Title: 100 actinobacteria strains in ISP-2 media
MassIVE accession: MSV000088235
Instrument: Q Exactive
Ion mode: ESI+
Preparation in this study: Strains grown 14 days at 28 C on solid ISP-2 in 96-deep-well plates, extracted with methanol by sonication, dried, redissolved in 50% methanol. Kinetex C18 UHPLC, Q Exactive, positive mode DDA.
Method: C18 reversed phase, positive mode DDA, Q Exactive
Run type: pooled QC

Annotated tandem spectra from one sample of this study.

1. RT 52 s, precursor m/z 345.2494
    116.071, 75 C5H10NO2+
    128.107, 87 C7H14NO+
    157.133, 49 C8H17N2O+ (loss of C8H16N2O3)
    168.102, 91 C9H14NO2+ (loss of C7H19N3O2)
    183.113, 47 C9H15N2O2+ (loss of C7H18N2O2)
    185.128, 617 C9H17N2O2+ (loss of C7H16N2O2)
    201.123, 87 C9H17N2O3+ (loss of C7H16N2O)
    227.139, 999 C11H19N2O3+ (loss of C5H14N2O)
    228.142, 60
    345.249, 466 C16H33N4O4+ (precursor)
ID: C16H33N4O4+; most likely C16H32N4O4 as [M+H]+. No structure assigned. (p = 0.96).
Ranked candidates for C16H32N4O4 [M+H]+: CC(=O)NCCCCCNC(=O)CCC(=O)N(O)CCCCCN (in silico): 0.19; none of these: 0.81

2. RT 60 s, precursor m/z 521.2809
    127.039, 15
    130.050, 27
    132.102, 605 C6H14NO2+
    133.105, 22
    145.049, 38
    198.112, 65 C10H16NO3+
    243.134, 23
    244.118, 113 C11H18NO5+
    261.144, 999 C11H21N2O5+
    262.148, 61
ID: The ion is C22H41N4O10+. Likely class: Carboxylic acids and derivatives. (p = 0.99)

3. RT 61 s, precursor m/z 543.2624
    152.032, 152 C5H7NNaO3+
    154.084, 134 C6H13NNaO2+
    261.144, 12
    265.116, 80 C11H18N2NaO4+
    283.126, 999 C11H20N2NaO5+
    284.130, 78
    301.124, 16
    301.150, 20
    303.176, 14
    414.208, 29
ID: The ion is C22H40N4NaO10+. Likely class: Carboxylic acids and derivatives. (p = 0.99)

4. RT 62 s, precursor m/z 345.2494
    128.107, 97 C7H14NO+
    136.076, 46 C8H10NO+
    168.102, 92 C9H14NO2+ (loss of C7H19N3O2)
    185.128, 724 C9H17N2O2+ (loss of C7H16N2O2)
    201.123, 65 C9H17N2O3+ (loss of C7H16N2O)
    227.139, 999 C11H19N2O3+ (loss of C5H14N2O)
    228.143, 48
    243.134, 54 C11H19N2O4+ (loss of C5H14N2)
    299.118, 50
    345.249, 486 C16H33N4O4+ (precursor)
ID: C16H33N4O4+; most likely C16H32N4O4 as [M+H]+. No structure assigned. (p = 0.97).
Ranked candidates for C16H32N4O4 [M+H]+: CC(=O)NCCCCCNC(=O)CCC(=O)N(O)CCCCCN (in silico): 0.19; none of these: 0.81

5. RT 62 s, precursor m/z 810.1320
    136.062, 147 C5H6N5+ protonated adenine
    159.059, 58 C6H11N2OS+
    184.097, 25
    201.069, 149
    261.145, 30
    303.137, 999
    304.140, 73
    410.026, 18
    428.037, 166
    429.039, 16
ID: Neutral formula C23H38N7O17P3S ([M+H]+); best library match Acetyl-CoA, SMILES CC(=O)SCCNC(=O)CCNC(=O)C(O)C(C)(C)COP(=O)(O)OP(=O)(O)OCC1OC(n2cnc3c(N)ncnc32)C(O)C1OP(=O)(O)O. (Lipids and lipid-like molecules / Fatty Acyls)

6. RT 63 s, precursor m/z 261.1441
    130.050, 161 C5H8NO3+ (loss of C6H13NO2)
    132.102, 999 C6H14NO2+ (loss of C5H7NO3)
    133.105, 22
    170.117, 33
    198.112, 282 C10H16NO3+ (loss of CH5NO2)
    199.116, 10
    243.134, 20
    244.118, 302 C11H18NO5+ (loss of NH3)
    245.121, 12
    261.144, 228 C11H21N2O5+ (precursor)
ID: The ion is C11H21N2O5+. Likely class: Carboxylic acids and derivatives. (p = 1.00)

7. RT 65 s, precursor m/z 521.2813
    127.039, 15
    130.050, 23
    132.102, 585 C6H14NO2+
    133.105, 18
    145.049, 35
    198.112, 56 C10H16NO3+
    243.134, 18
    244.118, 111 C11H18NO5+
    261.144, 999 C11H21N2O5+
    262.148, 64
ID: The ion is C22H41N4O10+. Likely class: Carboxylic acids and derivatives. (p = 0.99)

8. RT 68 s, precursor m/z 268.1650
    125.071, 22
    126.091, 29
    208.144, 18
    209.128, 999 C11H17N2O2+ (loss of C2H5NO)
    210.132, 54
    226.155, 518 C11H20N3O2+ (loss of C2H2O)
    227.079, 22
    227.159, 26
    250.155, 31
    268.165, 935 C13H22N3O3+ (precursor)
ID: C13H22N3O3+; most likely C13H21N3O3 as [M+H]+. No structure assigned. Likely class: Carboxylic acids and derivatives. (p = 0.94).
Ranked candidates for C13H21N3O3 [M+H]+: CC(=O)NCCCCC1NC(=O)C2CCCN2C1=O (in silico): 0.21; none of these: 0.79

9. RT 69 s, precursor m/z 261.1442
    130.050, 159 C5H8NO3+ (loss of C6H13NO2)
    132.102, 999 C6H14NO2+ (loss of C5H7NO3)
    133.105, 23
    142.050, 12
    170.117, 17
    198.112, 260 C10H16NO3+ (loss of CH5NO2)
    243.134, 20
    244.118, 290 C11H18NO5+ (loss of NH3)
    245.121, 13
    261.144, 222 C11H21N2O5+ (precursor)
ID: The ion is C11H21N2O5+. Likely class: Carboxylic acids and derivatives. (p = 1.00)

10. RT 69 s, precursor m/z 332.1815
    102.055, 161 C4H8NO2+
    132.102, 463 C6H14NO2+
    155.081, 419 C7H11N2O2+ (loss of C7H15NO4)
    156.065, 91 C7H10NO3+ (loss of C7H16N2O3)
    173.092, 999 C7H13N2O3+ (loss of C7H13NO3)
    183.076, 108 C8H11N2O3+ (loss of C6H15NO3)
    187.108, 171 C8H15N2O3+ (loss of C6H11NO3)
    199.180, 151 C11H23N2O+ (loss of C3H3NO5)
    201.087, 508 C8H13N2O4+ (loss of C6H13NO2)
    243.134, 143 C11H19N2O4+ (loss of C3H7NO2)
ID: C14H26N3O6+; most likely C14H25N3O6 as [M+H]+. No structure assigned. (p = 1.00)

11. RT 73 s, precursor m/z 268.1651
    125.071, 24
    126.091, 30
    191.118, 13
    208.144, 20
    209.128, 999 C11H17N2O2+ (loss of C2H5NO)
    210.132, 50
    226.155, 535 C11H20N3O2+ (loss of C2H2O)
    227.158, 28
    250.155, 34
    268.165, 958 C13H22N3O3+ (precursor)
ID: C13H22N3O3+; most likely C13H21N3O3 as [M+H]+. No structure assigned. (p = 0.95).
Ranked candidates for C13H21N3O3 [M+H]+: CC(=O)NCCCCC1NC(=O)C2CCCN2C1=O (in silico): 0.21; none of these: 0.79

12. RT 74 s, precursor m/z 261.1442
    130.050, 157 C5H8NO3+ (loss of C6H13NO2)
    132.102, 999 C6H14NO2+ (loss of C5H7NO3)
    133.105, 22
    142.050, 19
    169.086, 11
    198.112, 246 C10H16NO3+ (loss of CH5NO2)
    243.134, 21
    244.118, 281 C11H18NO5+ (loss of NH3)
    245.121, 12
    261.144, 215 C11H21N2O5+ (precursor)
ID: The ion is C11H21N2O5+. Likely class: Carboxylic acids and derivatives. (p = 1.00)

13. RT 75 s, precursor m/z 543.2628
    152.032, 144 C5H7NNaO3+
    154.084, 158 C6H13NNaO2+
    170.042, 13
    245.113, 15
    265.116, 88 C11H18N2NaO4+
    283.126, 999 C11H20N2NaO5+
    284.130, 60
    301.124, 16
    359.156, 14
    414.208, 19
ID: The ion is C22H40N4NaO10+. Likely class: Carboxylic acids and derivatives. (p = 0.99)

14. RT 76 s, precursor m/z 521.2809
    127.039, 11
    130.050, 24
    132.102, 590 C6H14NO2+
    133.105, 17
    145.049, 20
    198.112, 59 C10H16NO3+
    243.134, 22
    244.118, 116 C11H18NO5+
    261.144, 999 C11H21N2O5+
    262.148, 59
ID: The ion is C22H41N4O10+. (p = 0.99)

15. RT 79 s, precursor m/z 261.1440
    130.050, 159 C5H8NO3+ (loss of C6H13NO2)
    132.102, 999 C6H14NO2+ (loss of C5H7NO3)
    133.105, 30
    142.050, 18
    169.086, 12
    198.112, 252 C10H16NO3+ (loss of CH5NO2)
    243.134, 22
    244.118, 286 C11H18NO5+ (loss of NH3)
    245.121, 14
    261.144, 217 C11H21N2O5+ (precursor)
ID: The ion is C11H21N2O5+. Likely class: Carboxylic acids and derivatives. (p = 1.00)

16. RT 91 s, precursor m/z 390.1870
    130.050, 98 C5H8NO3+
    132.102, 999 C6H14NO2+
    198.112, 290 C10H16NO3+ (loss of C6H12N2O5)
    230.138, 49 C11H20NO4+ (loss of C5H8N2O4)
    241.082, 77 C10H13N2O5+ (loss of C6H15NO3)
    243.134, 59 C11H19N2O4+ (loss of C5H9NO4)
    244.118, 251 C11H18NO5+ (loss of C5H10N2O3)
    261.144, 600 C11H21N2O5+ (loss of C5H7NO3)
    307.165, 244
    355.186, 225
ID: C16H28N3O8+; most likely C16H27N3O8 as [M+H]+. No structure assigned. (p = 0.98)

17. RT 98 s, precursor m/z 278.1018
    103.054, 77 C8H7+ (loss of C6H9NO5)
    120.081, 164 C8H10N+ (loss of C6H6O5)
    123.080, 55 C8H11O+ (loss of C6H5NO4)
    131.049, 192 C9H7O+ (loss of C5H9NO4)
    149.060, 46 C9H9O2+ (loss of C5H7NO3)
    186.091, 47 C12H12NO+ (loss of C2H4O4)
    213.923, 69
    232.097, 999 C13H14NO3+ (loss of CH2O2)
    233.101, 80
    278.102, 668 C14H16NO5+ (precursor)
ID: The ion is C14H16NO5+. Likely class: Carboxylic acids and derivatives. (p = 0.99)

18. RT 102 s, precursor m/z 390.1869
    130.050, 129 C5H8NO3+
    132.102, 999 C6H14NO2+
    148.060, 75 C5H10NO4+
    198.112, 314 C10H16NO3+ (loss of C6H12N2O5)
    241.082, 95 C10H13N2O5+ (loss of C6H15NO3)
    244.118, 206 C11H18NO5+ (loss of C5H10N2O3)
    259.093, 70 C10H15N2O6+ (loss of C6H13NO2)
    261.144, 599 C11H21N2O5+ (loss of C5H7NO3)
    372.176, 120 C16H26N3O7+ (loss of H2O)
    390.187, 63 C16H28N3O8+ (precursor)
ID: C16H28N3O8+; most likely C16H27N3O8 as [M+H]+. No structure assigned. Likely class: Carboxylic acids and derivatives. (p = 0.97)

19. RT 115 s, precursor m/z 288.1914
    118.086, 50 C5H12NO2+ (loss of C8H14N2O2)
    129.102, 999 C6H13N2O+ (loss of C7H13NO3)
    130.065, 16
    130.105, 30
    132.102, 172 C6H14NO2+ (loss of C7H12N2O2)
    143.118, 223 C7H15N2O+ (loss of C6H11NO3)
    157.097, 298 C7H13N2O2+ (loss of C6H13NO2)
    171.113, 91 C8H15N2O2+ (loss of C5H11NO2)
    175.108, 61 C7H15N2O3+ (loss of C6H11NO)
    189.123, 124 C8H17N2O3+ (loss of C5H9NO)
ID: C13H26N3O4+; most likely C13H25N3O4 as [M+H]+. No structure assigned. Likely class: Carboxylic acids and derivatives. (p = 1.00)

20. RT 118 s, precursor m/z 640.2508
    410.137, 25
    471.178, 34
    506.180, 19
    523.208, 139
    540.236, 22
    554.166, 48 C27H26F2N5O4S+ (loss of C4H10N2)
    577.218, 35 C30H31F2N6O2S+ (loss of CH5NO2)
    605.215, 35 C31H31F2N6O3S+ (loss of H2O + NH3)
    622.240, 53 C31H34F2N7O3S+ (loss of H2O)
    640.251, 999 C31H36F2N7O4S+ (precursor)
ID: Best formula C31H35F2N7O4S as [M+H]+; not identified further.
